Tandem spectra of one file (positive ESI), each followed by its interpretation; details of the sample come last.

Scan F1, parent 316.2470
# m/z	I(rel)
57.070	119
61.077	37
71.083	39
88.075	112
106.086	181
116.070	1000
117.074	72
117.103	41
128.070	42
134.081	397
Composition C17H34NO4+; not identified further. Retention 18.9 min.

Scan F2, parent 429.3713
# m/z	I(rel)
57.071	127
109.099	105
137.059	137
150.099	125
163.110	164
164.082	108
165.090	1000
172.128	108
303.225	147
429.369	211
Fragments: 165.090 C10H13O2+, 163.110 C11H15O+. Composition C29H49O2+; not identified further. Retention 19.1 min.

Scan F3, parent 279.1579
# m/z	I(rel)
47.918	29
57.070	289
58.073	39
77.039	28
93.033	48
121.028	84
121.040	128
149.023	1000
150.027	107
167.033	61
Likely formula C16H22O4 ([M+H]+, ion C16H23O4+). Retention 20.4 min.
Possible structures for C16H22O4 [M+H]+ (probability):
Diisobutyl phthalate, CC(C)COC(=O)c1ccccc1C(=O)OCC(C)C (0.14)
O=C1CCC2(CC1)OOC1(O2)C2CC3CC(C2)CC1C3 (0.09)
Dibutyl phthalate, CCCCOC(=O)c1ccccc1C(=O)OCCCC (0.07)
not listed (0.70)

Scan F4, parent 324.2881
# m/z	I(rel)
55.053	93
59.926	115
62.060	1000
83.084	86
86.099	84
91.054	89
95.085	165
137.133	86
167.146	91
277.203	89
Level 3: NAE 18:2 | C20H37NO2 | [M+H]+. Double-bond position and branching are not determined. Retention 21.4 min.

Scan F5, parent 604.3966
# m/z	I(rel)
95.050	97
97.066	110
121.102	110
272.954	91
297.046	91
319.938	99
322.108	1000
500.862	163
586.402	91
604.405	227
No annotation. Retention 22.7 min.

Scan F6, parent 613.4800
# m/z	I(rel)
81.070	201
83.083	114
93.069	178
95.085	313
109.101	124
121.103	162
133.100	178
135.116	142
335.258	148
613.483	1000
Likely formula C39H64O5 ([M+H]+, ion C39H65O5+). Likely class: Glycerolipids. Retention 23.1 min.

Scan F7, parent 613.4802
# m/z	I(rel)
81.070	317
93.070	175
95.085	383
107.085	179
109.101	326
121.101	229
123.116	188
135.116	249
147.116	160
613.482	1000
Assigned ions: 135.116 C10H15+, 109.101 C8H13+, 95.085 C7H11+, 81.070 C6H9+. Likely formula C39H64O5 ([M+H]+, ion C39H65O5+). Retention 24.1 min.

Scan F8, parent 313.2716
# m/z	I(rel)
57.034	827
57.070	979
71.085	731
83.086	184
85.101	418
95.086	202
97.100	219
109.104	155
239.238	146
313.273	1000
Fragments: 85.101 C6H13+, 71.085 C5H11+, 57.070 C4H9+, 57.034 C3H5O+. Composition C19H37O3+; not identified further. Retention 24.1 min.

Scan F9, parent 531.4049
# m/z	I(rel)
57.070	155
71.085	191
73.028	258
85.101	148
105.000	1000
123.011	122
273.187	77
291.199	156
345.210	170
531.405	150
[M+H]+ of C30H58O5S; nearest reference CCCCCCCCCCCCOC(=O)CCSCCC(=O)OCCCCCCC(O)CCCCC, or a close isomer. Branching and double-bond position are not determined by this spectrum. Retention 25.5 min.

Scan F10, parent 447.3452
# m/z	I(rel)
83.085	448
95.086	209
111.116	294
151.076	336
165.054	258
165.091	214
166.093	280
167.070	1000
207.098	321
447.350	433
Composition C28H47O4+; not identified further. Retention 25.5 min.

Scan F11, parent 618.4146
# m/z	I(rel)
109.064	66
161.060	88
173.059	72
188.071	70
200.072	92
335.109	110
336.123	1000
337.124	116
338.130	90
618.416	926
Unknown. Retention 25.7 min.

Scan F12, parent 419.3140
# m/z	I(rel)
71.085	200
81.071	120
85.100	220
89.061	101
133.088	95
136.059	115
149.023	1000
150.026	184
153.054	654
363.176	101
Composition C26H43O4+; not identified further. Retention 25.9 min.

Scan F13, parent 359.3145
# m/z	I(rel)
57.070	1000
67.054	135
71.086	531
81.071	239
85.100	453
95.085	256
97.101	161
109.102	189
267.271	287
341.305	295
[M+H]+ of MG 18:0, C21H42O4; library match, given at the level the spectrum supports. The spectrum gives chain length, not branching or attachment site. Retention 26.3 min.

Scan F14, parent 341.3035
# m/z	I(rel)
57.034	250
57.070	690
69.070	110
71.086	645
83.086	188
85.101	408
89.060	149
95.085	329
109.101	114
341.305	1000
Composition C21H41O3+; not identified further. Likely class: Glycerolipids. Retention 26.3 min.

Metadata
Source: Nepenthes x ventrata
Instrument: Bruker Daltonics maXis series
Time: 72 h
Method: concentrated injection, positive mode
Material: pitcher tissue
Treatment: fed Drosophila melanogaster
Extract: polar (methanol buffer)
Data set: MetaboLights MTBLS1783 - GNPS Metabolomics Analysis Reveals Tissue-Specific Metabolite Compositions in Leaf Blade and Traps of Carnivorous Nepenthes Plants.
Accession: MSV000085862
